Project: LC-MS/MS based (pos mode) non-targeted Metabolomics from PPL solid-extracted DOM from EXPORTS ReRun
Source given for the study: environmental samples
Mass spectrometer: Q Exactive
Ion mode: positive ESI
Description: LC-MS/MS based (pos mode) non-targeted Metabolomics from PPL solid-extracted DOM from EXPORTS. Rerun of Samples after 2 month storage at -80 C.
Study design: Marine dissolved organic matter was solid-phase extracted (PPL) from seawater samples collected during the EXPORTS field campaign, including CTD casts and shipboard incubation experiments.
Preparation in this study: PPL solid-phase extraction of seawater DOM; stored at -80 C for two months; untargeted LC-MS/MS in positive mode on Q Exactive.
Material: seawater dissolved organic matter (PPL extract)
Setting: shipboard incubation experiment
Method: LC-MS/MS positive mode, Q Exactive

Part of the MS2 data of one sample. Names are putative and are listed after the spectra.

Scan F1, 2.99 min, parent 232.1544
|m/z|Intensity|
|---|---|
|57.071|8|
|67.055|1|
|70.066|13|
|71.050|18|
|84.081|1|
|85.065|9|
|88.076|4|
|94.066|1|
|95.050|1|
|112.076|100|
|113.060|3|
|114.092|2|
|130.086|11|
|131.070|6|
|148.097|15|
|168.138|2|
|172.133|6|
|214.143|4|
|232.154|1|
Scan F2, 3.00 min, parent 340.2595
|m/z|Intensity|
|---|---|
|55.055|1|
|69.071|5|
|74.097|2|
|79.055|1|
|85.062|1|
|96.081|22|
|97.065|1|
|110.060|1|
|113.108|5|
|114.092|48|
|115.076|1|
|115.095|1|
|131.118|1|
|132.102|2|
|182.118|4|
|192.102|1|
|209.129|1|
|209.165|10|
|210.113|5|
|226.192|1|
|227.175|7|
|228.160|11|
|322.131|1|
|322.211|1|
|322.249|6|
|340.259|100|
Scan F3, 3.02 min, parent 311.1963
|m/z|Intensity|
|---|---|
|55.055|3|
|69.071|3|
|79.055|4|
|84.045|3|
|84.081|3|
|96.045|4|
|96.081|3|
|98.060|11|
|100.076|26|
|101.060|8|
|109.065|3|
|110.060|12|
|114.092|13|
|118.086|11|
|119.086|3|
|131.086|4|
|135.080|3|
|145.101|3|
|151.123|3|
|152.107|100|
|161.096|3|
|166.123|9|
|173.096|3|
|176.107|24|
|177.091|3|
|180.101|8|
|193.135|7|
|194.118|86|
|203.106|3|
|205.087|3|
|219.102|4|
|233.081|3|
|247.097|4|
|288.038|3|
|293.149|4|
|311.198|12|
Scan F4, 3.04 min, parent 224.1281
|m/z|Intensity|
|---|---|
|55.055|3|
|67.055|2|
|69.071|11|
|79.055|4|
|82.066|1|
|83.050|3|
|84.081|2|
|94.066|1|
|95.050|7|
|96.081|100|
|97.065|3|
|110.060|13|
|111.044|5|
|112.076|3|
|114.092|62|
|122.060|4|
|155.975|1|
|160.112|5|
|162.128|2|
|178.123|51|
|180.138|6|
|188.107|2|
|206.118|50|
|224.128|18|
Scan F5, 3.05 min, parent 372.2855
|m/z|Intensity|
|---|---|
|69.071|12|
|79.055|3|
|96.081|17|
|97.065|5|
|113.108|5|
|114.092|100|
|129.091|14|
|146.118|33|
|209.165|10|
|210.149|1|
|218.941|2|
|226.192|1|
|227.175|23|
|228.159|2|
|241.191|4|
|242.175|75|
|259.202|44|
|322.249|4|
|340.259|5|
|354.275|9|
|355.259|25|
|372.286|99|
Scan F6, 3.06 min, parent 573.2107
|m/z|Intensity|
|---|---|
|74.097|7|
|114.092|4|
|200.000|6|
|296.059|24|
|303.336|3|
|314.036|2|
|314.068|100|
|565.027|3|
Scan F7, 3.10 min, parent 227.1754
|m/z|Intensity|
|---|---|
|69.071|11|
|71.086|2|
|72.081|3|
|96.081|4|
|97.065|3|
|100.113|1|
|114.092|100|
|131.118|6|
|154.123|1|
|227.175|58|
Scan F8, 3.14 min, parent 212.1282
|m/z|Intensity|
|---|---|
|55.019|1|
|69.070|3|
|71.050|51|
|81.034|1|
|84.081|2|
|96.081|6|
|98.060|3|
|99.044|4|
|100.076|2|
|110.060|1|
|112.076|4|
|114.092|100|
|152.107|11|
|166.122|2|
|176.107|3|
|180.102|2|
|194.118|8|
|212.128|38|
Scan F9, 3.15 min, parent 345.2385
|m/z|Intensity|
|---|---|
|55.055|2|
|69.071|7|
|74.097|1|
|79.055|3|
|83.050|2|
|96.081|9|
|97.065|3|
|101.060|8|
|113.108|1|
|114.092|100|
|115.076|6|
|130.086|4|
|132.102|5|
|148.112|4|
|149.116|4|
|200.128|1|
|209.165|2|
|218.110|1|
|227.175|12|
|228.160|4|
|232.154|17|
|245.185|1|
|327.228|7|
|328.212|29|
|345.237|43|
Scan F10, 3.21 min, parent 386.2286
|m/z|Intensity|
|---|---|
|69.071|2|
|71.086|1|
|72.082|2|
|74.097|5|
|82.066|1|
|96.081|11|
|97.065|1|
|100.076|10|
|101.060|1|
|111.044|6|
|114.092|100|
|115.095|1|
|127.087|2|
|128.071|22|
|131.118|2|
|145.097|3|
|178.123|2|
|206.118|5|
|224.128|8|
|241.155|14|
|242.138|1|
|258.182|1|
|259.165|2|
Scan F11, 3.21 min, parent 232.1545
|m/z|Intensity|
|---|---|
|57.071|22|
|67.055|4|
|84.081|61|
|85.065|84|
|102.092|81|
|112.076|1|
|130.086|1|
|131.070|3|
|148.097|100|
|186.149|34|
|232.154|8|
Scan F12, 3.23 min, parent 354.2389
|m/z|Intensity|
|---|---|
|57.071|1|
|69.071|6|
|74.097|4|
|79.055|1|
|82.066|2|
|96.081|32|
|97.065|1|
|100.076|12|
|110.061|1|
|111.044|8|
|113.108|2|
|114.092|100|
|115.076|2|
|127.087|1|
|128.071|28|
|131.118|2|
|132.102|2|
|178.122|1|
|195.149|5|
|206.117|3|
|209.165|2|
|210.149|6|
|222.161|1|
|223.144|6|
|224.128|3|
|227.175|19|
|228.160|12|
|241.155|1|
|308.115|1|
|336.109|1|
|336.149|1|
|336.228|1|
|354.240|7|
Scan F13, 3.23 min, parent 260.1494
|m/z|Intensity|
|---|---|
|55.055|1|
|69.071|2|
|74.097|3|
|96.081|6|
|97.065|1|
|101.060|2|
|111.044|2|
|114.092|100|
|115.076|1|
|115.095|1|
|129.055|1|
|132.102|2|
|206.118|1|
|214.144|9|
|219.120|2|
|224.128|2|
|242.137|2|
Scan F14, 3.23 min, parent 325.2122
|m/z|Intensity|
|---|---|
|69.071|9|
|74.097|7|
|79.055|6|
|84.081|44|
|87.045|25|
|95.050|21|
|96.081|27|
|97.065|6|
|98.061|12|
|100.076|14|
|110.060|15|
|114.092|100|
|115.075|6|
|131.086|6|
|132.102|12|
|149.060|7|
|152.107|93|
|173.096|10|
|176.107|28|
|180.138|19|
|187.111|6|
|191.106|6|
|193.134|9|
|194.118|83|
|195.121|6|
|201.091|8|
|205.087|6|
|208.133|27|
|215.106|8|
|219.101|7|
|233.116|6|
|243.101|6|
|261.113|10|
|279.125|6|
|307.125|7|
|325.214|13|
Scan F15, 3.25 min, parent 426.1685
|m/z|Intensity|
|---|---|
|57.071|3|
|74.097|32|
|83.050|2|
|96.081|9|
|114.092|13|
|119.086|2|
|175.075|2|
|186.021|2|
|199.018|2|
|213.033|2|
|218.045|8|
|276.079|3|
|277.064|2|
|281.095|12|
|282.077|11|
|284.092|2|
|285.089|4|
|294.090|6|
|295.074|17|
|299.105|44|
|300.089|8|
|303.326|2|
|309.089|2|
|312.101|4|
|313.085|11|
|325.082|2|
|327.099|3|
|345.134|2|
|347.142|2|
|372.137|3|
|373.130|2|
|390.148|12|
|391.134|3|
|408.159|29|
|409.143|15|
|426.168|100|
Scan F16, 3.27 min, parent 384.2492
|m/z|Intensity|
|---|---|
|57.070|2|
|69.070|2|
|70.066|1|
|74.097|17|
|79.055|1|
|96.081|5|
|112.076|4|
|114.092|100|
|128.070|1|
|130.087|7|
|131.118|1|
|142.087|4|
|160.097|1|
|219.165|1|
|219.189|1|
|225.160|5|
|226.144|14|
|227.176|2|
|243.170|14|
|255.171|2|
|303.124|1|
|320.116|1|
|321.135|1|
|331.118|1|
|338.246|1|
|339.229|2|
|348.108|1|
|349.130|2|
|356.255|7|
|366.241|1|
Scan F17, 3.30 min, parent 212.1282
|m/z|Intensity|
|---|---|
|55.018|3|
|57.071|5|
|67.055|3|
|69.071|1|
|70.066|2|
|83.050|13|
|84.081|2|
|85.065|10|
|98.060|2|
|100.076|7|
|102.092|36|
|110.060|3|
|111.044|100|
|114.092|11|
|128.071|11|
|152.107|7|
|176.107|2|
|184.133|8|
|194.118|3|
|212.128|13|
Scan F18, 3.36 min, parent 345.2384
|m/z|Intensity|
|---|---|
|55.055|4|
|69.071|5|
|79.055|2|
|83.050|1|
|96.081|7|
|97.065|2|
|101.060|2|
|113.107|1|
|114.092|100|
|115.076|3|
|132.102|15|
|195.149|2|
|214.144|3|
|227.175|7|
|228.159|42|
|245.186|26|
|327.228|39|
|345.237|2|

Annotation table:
F1 (232.1544): Ion formula C11H22NO4+; adduct and structure open.
F2 (340.2595): Ion formula C18H34N3O3+; adduct and structure open.
F3 (311.1963): Ion formula probably C16H27N2O4+.
F4 (224.1281): Ion formula C12H18NO3+; adduct and structure open.
F5 (372.2855): C19H38N3O4+; most likely C19H37N3O4 as [M+H]+. No structure assigned.
Candidates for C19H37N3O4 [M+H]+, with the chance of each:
17% COC(=O)CCCCCNC(=O)CCCCCNC(=O)CCCCCN (in silico)
83% other
F6 (573.2107): No confident match or formula.
F7 (227.1754): Ion formula C12H23N2O2+; adduct and structure open.
F8 (212.1282): Ion formula C11H18NO3+; adduct and structure open.
F9 (345.2385): C17H33N2O5+; most likely C17H32N2O5 as [M+H]+. No structure assigned.
F10 (386.2286): Ion formula C18H32N3O6+; adduct and structure open. This ion alone may not settle the call.
F11 (232.1545): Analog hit: Thr-C5:0 | CCCCC(=O)NC(C(=O)O)C(C)O | [M+H]+ | delta +28.0313 | +C2H4. Likely C11H21NO4, observed as [M+H]+. Treat the relationship as a lead only. May be an in-source fragment of F9.
F12 (354.2389): C18H32N3O4+; most likely C18H31N3O4 as [M+H]+. No structure assigned.
Candidates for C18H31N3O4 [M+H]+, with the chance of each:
17% O=C1CCCCCNC(=O)CCCCC(=O)NC(=O)CCCCCN1 (in silico)
83% other
F13 (260.1494): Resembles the [M+H]+ spectrum of a known compound (CCCCC(=O)NCCCCCC(=O)O, m/z 216.1594); the precursor differs by +CO2. Formula C12H21NO5, [M+H]+. Most simply a carboxyl group added, position undetermined. The link is tentative.
F14 (325.2122): C17H29N2O4+; most likely C17H28N2O4 as [M+H]+. No structure assigned.
F15 (426.1685): Ion C20H21FN7O3+; neutral C20H20FN7O3, RDBE 14; structure open.
F16 (384.2492): Ion formula probably C19H34N3O5+.
F17 (212.1282): Ion formula C11H18NO3+; adduct and structure open.
F18 (345.2384): C17H33N2O5+; most likely C17H32N2O5 as [M+H]+. No structure assigned.
